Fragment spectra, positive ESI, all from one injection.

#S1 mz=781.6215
598.5522;126(C38H73NNaO2+) 640.5691;9 722.5454;240(C40H78NNaO6P+) 781.6198;999(C43H87N2NaO6P+ (precursor))
-> C43H87N2NaO6P+; most likely C43H87N2O6P as [M+Na]+. No structure assigned. Class: Sphingolipids. Observed at 7.2 min.

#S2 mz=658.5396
203.1767;47 269.2270;68(C20H29+) 287.2353;92 337.2740;812(C21H37O3+) 339.2891;38(C21H39O3+) 361.2734;148(C23H37O3+) 623.5031;217(C41H67O4+) 641.5160;356(C41H69O5+) 658.5386;999(C41H72NO5+ (precursor))
-> diacylglycerol; DG 18:2_20:4; C41H68O5; [M+NH4]+. Double-bond positions are not determined. Observed at 7.3 min.

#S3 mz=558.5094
285.2408;184 313.2725;199(C19H37O3+) 523.4729;999(C33H63O4+) 541.4846;37 558.5118;132(C33H68NO5+ (precursor))
-> Best ion formula, uncertain: C33H68NO5+. Observed at 7.4 min.

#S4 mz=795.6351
612.5707;133 736.5638;268(C41H80NNaO6P+) 795.6367;999(C44H89N2NaO6P+ (precursor))
-> C44H89N2NaO6P+; most likely C44H89N2O6P as [M+Na]+. No structure assigned. Class: Sphingolipids. Observed at 7.5 min.

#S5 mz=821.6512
638.5853;108 762.5779;197(C43H82NNaO6P+) 821.6517;999(C46H91N2NaO6P+ (precursor))
-> C46H91N2NaO6P+; most likely C46H91N2O6P as [M+Na]+. No structure assigned. Class: Sphingolipids. Observed at 7.5 min.

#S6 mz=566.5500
236.2366;192(C16H30N+) 264.2688;248(C18H34N+) 282.2810;38 530.5275;77(C36H68NO+) 548.5396;999(C36H70NO2+) 566.5533;250(C36H72NO3+ (precursor))
-> C36H72NO3+; most likely C36H71NO3 as [M+H]+. No structure assigned. Class: Sphingolipids. Observed at 7.5 min.

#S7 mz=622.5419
325.2736;112(C20H37O3+) 327.2940;33 337.2747;124(C21H37O3+) 587.5051;999(C38H67O4+) 605.5133;92(C38H69O5+) 622.5439;356(C38H72NO5+ (precursor))
-> Best ion formula, uncertain: C38H72NO5+. Observed at 7.6 min.

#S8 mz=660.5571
289.2457;34 337.2726;195(C21H37O3+) 339.2921;162(C24H37N+•) 361.2765;75 363.2895;114(C23H39O3+) 365.3044;32 551.4914;32 625.5181;999(C41H69O4+) 643.5279;720(C41H71O5+) 660.5531;988(C41H74NO5+ (precursor))
-> C41H74NO5+; most likely C41H70O5 as [M+NH4]+. No structure assigned. Class: Glycerolipids. Observed at 7.6 min.

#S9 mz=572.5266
299.2554;202 313.2705;190 537.4897;999(C34H65O4+) 555.5231;44 572.5284;377(C34H70NO5+ (precursor))
-> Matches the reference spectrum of DG 31:0: C34H66O5, ion [M+NH4]+. Belongs to diacylglycerol. Observed at 7.7 min.

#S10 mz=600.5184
327.2497;190 355.2855;208(C21H39O4+) 383.3172;401(C23H43O4+) 411.3494;64 439.3595;70 439.3767;218(C27H51O4+) 467.4138;162(C32H53NO+•) 565.5052;170 583.4589;84 600.5214;999(C35H70NO6+ (precursor))
-> Ion formula C35H70NO6+; adduct and structure open. Class: Glycerolipids. Observed at 7.9 min.

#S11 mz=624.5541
325.2740;171(C20H37O3+) 327.2877;122(C20H39O3+) 337.2736;83(C21H37O3+) 339.2895;230(C21H39O3+) 589.5182;999(C38H69O4+) 607.5280;48(C38H71O5+) 624.5571;478(C38H74NO5+ (precursor))
-> Fragments are those of a diacylglycerol. Mass fits DG 35:2, C38H70O5, as [M+NH4]+. Observed at 7.9 min.

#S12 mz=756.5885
184.0748;14(C12H10NO+) 306.2803;14(C20H36NO+) 322.3554;9 337.2740;220(C21H37O3+) 420.3231;123(C22H47NO4P+) 460.2908;9 615.5546;29 615.5840;34(C38H80O3P+) 738.5771;12(C43H81NO6P+) 756.5872;999(C43H83NO7P+ (precursor))
-> Ion formula C43H83NO7P+; adduct and structure open. Class: Glycerophospholipids. Observed at 7.9 min.

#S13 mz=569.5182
313.2748;194(C19H37O3+) 341.3008;56 551.5015;999(C35H67O4+)
-> Best ion formula, uncertain: C35H69O5+. Observed at 8.0 min.

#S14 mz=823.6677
640.6000;120 764.5934;244(C43H84NNaO6P+) 821.0435;8 823.6658;999(C46H93N2NaO6P+ (precursor))
-> C46H93N2NaO6P+; most likely C46H93N2O6P as [M+Na]+. No structure assigned. Class: Sphingolipids. Observed at 8.0 min.

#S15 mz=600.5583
295.2251;41 299.2711;70 313.2720;203 327.2519;34 327.2906;178(C20H39O3+) 383.3179;65 439.3755;56 565.5209;976(C36H69O4+) 583.5264;65 600.5659;999
-> Level 3: DG 16:0_17:0 | C36H70O5 | [M+NH4]+. Observed at 8.2 min.

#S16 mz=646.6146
262.2530;205(C18H32N+) 264.2674;144(C18H34N+) 280.2633;33 610.5970;99 628.6032;999(C42H78NO2+) 646.6086;302(C42H80NO3+ (precursor))
-> Ion formula C42H80NO3+; adduct and structure open. Class: Sphingolipids. Observed at 8.2 min.

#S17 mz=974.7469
264.2678;64(C18H34N+) 632.6356;395(C42H82NO2+) 650.6425;92(C42H84NO3+) 835.1664;35 835.6772;73 838.6750;32(C49H92NO9+) 914.6702;307(C51H94O13+•) 939.7256;41 956.7386;541(C54H102NO12+) 974.7504;999(C54H104NO13+ (precursor))
-> C54H104NO13+; most likely C54H103NO13 as [M+H]+. No structure assigned. Class: Sphingolipids. Observed at 8.2 min.

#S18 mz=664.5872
264.2683;39 337.2726;104(C21H37O3+) 339.2899;124(C21H39O3+) 365.3016;102 367.3201;110(C23H43O3+) 608.3928;38 629.5496;999(C41H73O4+) 646.6104;156 647.5609;127(C41H75O5+) 664.5861;577(C41H78NO5+ (precursor))
-> C41H78NO5+; most likely C41H74O5 as [M+NH4]+. No structure assigned. Class: Glycerolipids. Observed at 8.2 min.

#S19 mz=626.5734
327.2893;180(C20H39O3+) 339.2897;173(C21H39O3+) 591.5349;999(C38H71O4+) 609.5443;59(C38H73O5+) 626.5725;337(C38H76NO5+ (precursor))
-> C38H76NO5+; most likely C38H72O5 as [M+NH4]+. No structure assigned. Class: Glycerolipids. Observed at 8.3 min.

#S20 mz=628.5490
313.2717;21 355.2860;267(C21H39O4+) 383.3169;238(C23H43O4+) 411.3510;250 439.3762;158(C27H51O4+) 467.4089;209(C29H55O4+) 495.4428;81(C31H59O4+) 523.4723;64(C33H63O4+) 593.5414;132 628.5524;999(C37H74NO6+ (precursor))
-> Ion formula C37H74NO6+; adduct and structure open. Class: Glycerolipids. Observed at 8.4 min.

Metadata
Run type: pooled QC
Title: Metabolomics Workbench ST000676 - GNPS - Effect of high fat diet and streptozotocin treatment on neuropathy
